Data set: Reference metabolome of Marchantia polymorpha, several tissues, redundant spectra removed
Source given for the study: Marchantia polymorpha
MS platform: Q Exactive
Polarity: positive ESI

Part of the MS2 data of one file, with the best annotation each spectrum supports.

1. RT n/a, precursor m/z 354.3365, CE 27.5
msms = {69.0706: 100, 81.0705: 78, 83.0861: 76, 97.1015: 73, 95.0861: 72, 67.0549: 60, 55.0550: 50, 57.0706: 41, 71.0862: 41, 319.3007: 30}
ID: Composition C22H44NO2+; not identified further. (p = 1.00)

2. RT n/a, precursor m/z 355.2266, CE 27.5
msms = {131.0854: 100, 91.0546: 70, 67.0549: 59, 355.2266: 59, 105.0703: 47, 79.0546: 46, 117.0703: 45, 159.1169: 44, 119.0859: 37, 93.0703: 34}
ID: Composition C23H31O3+; not identified further. (p = 1.00).
Candidates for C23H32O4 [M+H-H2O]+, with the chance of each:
- Prorenoate, CC12CCC(=O)C=C1C1CC1C1C2CCC2(C)C1CCC2(O)CCC(=O)O (0.14)
- not listed (0.86)

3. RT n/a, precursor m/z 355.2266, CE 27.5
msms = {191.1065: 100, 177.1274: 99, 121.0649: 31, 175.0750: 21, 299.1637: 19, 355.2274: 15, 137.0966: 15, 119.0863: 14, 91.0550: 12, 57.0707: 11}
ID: Ion C23H31O3+, likely [M+H]+ of C23H30O3; structure open. Class: Benzene and substituted derivatives. (p = 0.96).
Candidates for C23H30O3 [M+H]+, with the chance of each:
- Cc1cc(C(C)(C)C)cc(Cc2cc(C(C)(C)C)cc(C=O)c2O)c1O (0.14)
- not listed (0.86)

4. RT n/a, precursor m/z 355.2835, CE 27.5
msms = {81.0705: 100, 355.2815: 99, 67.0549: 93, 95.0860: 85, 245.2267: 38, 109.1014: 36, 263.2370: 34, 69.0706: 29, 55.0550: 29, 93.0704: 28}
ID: C21H38O4, [M+H]+: MG 18:2 or an isomer (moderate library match). Belongs to monoacylglycerol.

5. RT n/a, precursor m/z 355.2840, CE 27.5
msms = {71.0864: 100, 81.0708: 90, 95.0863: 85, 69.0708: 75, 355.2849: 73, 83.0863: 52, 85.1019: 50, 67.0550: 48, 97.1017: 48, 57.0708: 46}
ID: Composition C21H39O4+; not identified further. (p = 1.00)

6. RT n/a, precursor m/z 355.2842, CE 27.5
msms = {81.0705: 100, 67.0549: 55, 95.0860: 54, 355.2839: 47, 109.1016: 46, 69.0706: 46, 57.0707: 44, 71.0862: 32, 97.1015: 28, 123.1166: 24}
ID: Composition C21H39O4+; not identified further. (p = 1.00)

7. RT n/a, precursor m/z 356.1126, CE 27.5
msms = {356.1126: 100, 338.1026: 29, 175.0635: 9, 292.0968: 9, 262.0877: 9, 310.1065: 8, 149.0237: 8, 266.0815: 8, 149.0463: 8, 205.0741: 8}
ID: Composition C19H18NO6+; not identified further. (p = 0.92)

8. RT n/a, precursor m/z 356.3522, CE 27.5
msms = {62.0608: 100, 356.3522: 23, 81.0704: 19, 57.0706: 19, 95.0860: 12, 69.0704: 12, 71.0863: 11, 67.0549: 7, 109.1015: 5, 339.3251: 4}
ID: NAE 20:0, C22H45NO2, [M+H]+; N-acylethanolamine by its class-specific fragments.

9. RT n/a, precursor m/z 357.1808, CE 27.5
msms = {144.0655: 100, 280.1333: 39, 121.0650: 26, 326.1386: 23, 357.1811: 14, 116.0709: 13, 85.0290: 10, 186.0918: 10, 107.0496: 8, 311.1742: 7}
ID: Ion C20H25N2O4+, likely [M+H]+ of C20H24N2O4; structure open. (p = 0.83)

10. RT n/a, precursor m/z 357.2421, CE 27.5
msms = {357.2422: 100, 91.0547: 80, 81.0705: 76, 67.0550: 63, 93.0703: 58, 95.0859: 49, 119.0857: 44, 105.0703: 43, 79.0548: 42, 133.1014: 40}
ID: Composition C23H33O3+; not identified further. (p = 1.00)

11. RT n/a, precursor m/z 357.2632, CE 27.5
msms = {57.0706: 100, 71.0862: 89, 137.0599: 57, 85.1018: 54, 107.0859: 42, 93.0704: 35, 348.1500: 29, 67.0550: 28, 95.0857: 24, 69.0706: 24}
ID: Composition C20H37O5+; not identified further. (p = 0.97).
Candidates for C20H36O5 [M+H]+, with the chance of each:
- CCCCCCCCCCCC(O)CC(O)CC1CC(O)=CC(=O)O1 (in silico) (0.04)
- CCCCCCCCCCCCC(O)C1(O)C(O)C=CC1OC(C)=O (0.04)
- not listed (0.92)

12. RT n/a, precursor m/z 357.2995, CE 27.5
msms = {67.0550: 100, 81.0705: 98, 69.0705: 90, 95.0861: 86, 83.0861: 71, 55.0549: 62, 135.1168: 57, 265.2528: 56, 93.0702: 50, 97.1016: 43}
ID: Lipid MG 18:1 (C21H40O4, [M+H]+); chains and positions are not fixed. (p = 0.95)

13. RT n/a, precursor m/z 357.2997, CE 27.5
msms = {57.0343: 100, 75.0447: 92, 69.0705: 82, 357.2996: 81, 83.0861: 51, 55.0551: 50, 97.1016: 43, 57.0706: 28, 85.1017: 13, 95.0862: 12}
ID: Composition C21H41O4+; not identified further. (p = 1.00)

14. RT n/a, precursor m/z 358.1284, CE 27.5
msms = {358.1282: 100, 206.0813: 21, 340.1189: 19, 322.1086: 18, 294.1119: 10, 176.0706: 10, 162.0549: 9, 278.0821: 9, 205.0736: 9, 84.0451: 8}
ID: Ion C19H20NO6+, likely [M+H]+ of C19H19NO6; structure open. (p = 0.84)

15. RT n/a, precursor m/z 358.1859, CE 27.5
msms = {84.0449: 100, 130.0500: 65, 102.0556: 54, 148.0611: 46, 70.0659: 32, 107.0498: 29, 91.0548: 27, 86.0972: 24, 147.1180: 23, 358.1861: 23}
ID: Composition C17H28NO7+; not identified further. Class: Carboxylic acids and derivatives. (p = 1.00)

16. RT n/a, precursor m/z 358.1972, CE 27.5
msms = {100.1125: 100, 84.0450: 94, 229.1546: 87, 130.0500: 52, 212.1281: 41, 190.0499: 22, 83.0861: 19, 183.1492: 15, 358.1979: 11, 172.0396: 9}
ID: Ion C16H28N3O6+, likely [M+H]+ of C16H27N3O6; structure open. Class: Carboxylic acids and derivatives. (p = 0.92).
Candidates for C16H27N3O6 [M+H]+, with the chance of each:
- NC(CCC(=O)NC(CCC(=O)NC1CCCCC1)C(=O)O)C(=O)O (in silico) (0.12)
- not listed (0.88)

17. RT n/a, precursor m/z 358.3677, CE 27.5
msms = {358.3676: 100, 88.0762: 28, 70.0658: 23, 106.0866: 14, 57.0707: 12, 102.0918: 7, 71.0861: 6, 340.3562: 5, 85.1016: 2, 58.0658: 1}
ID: Composition C22H48NO2+; not identified further. (p = 1.00)

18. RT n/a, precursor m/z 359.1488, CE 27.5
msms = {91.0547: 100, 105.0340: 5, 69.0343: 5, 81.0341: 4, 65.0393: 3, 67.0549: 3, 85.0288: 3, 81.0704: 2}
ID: Ion C20H23O6+, likely [M+H]+ of C20H22O6; structure open. (p = 0.86).
Candidates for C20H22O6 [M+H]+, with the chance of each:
- OCC(O)C1OC(c2ccccc2)OC2COC(c3ccccc3)OC21 (0.30)
- OC1COC(c2ccccc2)OC2COC(c3ccccc3)OC2C1O (0.04)
- OCC1OC(c2ccccc2)OC2C(CO)OC(c3ccccc3)OC12 (0.03)
- OCC1OC(c2ccccc2)OC1C1OC(c2ccccc2)OC1CO (0.03)
- OCC1OC(c2ccccc2)OC(C2COC(c3ccccc3)O2)C1O (0.03)
- not listed (0.57)

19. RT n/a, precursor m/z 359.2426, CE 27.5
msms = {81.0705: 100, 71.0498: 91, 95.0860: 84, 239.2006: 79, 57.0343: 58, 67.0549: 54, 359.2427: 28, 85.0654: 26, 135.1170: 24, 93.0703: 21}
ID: Ion C19H35O6+, likely [M+H]+ of C19H34O6; structure open. (p = 0.84)

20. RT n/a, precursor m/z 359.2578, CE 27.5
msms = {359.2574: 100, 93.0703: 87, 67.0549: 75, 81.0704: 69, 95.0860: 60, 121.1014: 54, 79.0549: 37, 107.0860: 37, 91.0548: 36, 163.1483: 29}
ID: Composition C23H35O3+; not identified further. (p = 1.00)

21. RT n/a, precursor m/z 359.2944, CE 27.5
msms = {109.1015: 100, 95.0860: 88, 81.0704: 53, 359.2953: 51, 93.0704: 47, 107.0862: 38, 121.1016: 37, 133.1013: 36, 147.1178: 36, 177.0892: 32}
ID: Formula only (level 4): ion C24H39O2+; adduct uncertain.

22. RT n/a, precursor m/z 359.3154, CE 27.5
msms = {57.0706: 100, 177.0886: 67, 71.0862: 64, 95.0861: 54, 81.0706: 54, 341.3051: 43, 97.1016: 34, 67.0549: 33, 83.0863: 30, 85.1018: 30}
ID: Ion C21H43O4+, likely [M+H]+ of C21H42O4; structure open. (p = 0.98)

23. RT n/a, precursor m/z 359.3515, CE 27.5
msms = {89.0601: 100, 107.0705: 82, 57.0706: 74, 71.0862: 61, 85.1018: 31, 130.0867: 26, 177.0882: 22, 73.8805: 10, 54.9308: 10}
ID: Ion C22H47O3+, likely [M+H]+ of C22H46O3; structure open. (p = 0.98).
Candidates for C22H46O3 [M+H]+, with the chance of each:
- 2-(2-octadecoxyethoxy)ethanol, CCCCCCCCCCCCCCCCCCOCCOCCO (0.30)
- CCCCCCCCCCCCCCOCCOCCOCCCC (in silico) (0.06)
- not listed (0.64)

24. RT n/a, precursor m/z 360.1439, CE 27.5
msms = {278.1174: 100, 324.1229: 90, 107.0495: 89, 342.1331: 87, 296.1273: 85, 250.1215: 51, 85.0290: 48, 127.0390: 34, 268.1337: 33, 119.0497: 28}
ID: Ion C19H22NO6+, likely [M+H]+ of C19H21NO6; structure open. (p = 0.84)

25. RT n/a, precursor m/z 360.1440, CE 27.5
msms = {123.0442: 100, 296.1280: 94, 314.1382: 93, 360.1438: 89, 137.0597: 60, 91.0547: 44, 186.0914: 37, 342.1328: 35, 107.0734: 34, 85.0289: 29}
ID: Ion C19H22NO6+, likely [M+H]+ of C19H21NO6; structure open. (p = 1.00)

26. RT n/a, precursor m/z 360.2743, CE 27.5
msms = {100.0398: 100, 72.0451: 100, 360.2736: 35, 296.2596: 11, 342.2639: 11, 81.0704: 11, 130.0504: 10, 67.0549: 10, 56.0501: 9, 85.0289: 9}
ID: Ion C19H38NO5+, likely [M+H]+ of C19H37NO5; structure open. (p = 0.73)

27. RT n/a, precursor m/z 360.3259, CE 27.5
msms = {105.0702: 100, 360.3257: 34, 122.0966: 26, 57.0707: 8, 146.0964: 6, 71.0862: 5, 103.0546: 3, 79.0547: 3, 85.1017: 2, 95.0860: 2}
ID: Ion C24H42NO+, likely [M+H]+ of C24H41NO; structure open. Class: Fatty Acyls. (p = 0.97).
Candidates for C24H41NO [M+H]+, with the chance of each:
- C16 0 N-Acyl 2-phenylethylamine, CCCCCCCCCCCCCCCC(=O)NCCc1ccccc1 (0.30)
- not listed (0.70)

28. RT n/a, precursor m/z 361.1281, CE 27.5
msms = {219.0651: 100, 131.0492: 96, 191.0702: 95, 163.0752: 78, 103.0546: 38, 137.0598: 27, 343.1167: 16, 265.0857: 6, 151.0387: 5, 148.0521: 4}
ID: Ion C19H21O7+, likely [M+H]+ of C19H20O7; structure open. (p = 0.94)

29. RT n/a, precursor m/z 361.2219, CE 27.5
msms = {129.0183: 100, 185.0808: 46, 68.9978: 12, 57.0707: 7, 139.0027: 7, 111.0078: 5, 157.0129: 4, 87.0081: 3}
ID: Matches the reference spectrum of Tributyl citrate. Formula C18H32O7, ion [M+H]+, structure C(CCC)OC(=O)CC(O)(CC(=O)OCCCC)C(=O)OCCCC.

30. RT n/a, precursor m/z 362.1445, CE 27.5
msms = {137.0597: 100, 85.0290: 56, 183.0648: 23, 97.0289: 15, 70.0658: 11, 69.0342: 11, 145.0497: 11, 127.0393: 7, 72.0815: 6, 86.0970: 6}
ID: Composition C15H24NO9+; not identified further. (p = 1.00)

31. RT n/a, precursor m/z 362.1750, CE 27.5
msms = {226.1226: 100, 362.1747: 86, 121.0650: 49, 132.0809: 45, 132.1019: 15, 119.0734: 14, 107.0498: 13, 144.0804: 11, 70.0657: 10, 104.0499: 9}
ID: Best ion formula, uncertain: C23H24NO3+. (p = 0.85)

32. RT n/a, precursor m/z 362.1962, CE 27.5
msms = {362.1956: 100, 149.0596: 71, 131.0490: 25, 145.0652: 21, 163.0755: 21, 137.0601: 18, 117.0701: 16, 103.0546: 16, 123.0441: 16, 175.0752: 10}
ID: Composition C20H28NO5+; not identified further. (p = 0.99)

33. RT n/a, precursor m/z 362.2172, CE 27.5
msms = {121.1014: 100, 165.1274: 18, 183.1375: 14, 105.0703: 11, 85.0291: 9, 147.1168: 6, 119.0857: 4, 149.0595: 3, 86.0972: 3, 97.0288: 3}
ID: Ion C17H32NO7+, likely [M+NH4]+ of C17H28O7; structure open. (p = 0.98)

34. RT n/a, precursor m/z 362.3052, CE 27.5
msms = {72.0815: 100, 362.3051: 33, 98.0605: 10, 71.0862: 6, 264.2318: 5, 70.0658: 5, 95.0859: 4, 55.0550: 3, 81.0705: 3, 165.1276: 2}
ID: Composition C23H40NO2+; not identified further. Class: Pyrrolidines. (p = 0.98)

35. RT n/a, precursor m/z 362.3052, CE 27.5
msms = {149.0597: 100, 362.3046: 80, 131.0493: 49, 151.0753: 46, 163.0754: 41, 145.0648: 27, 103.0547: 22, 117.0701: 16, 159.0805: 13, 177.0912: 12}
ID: Composition C23H40NO2+; not identified further. Class: Carboxylic acids and derivatives. (p = 0.99)

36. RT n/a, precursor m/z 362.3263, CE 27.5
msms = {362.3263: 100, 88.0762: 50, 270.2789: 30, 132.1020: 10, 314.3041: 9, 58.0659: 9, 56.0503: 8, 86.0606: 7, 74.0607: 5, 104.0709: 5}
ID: Composition C20H44NO4+; not identified further. Class: Organonitrogen compounds. (p = 0.97).
Candidates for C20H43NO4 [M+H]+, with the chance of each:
- 3-[2,3-dihydroxypropyl(tetradecyl)amino]propane-1,2-diol, CCCCCCCCCCCCCCN(CC(O)CO)CC(O)CO (0.23)
- not listed (0.77)

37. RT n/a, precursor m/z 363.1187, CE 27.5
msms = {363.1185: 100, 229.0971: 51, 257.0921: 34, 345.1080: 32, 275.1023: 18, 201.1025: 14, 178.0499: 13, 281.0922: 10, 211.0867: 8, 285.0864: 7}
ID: Ion C17H19N2O7+, likely [M+H]+ of C17H18N2O7; structure open. (p = 0.94)

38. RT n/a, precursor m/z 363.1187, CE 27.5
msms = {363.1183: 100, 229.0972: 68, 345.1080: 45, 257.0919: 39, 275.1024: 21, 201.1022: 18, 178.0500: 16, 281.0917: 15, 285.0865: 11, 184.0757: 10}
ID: Ion C17H19N2O7+, likely [M+H]+ of C17H18N2O7; structure open. (p = 0.94)
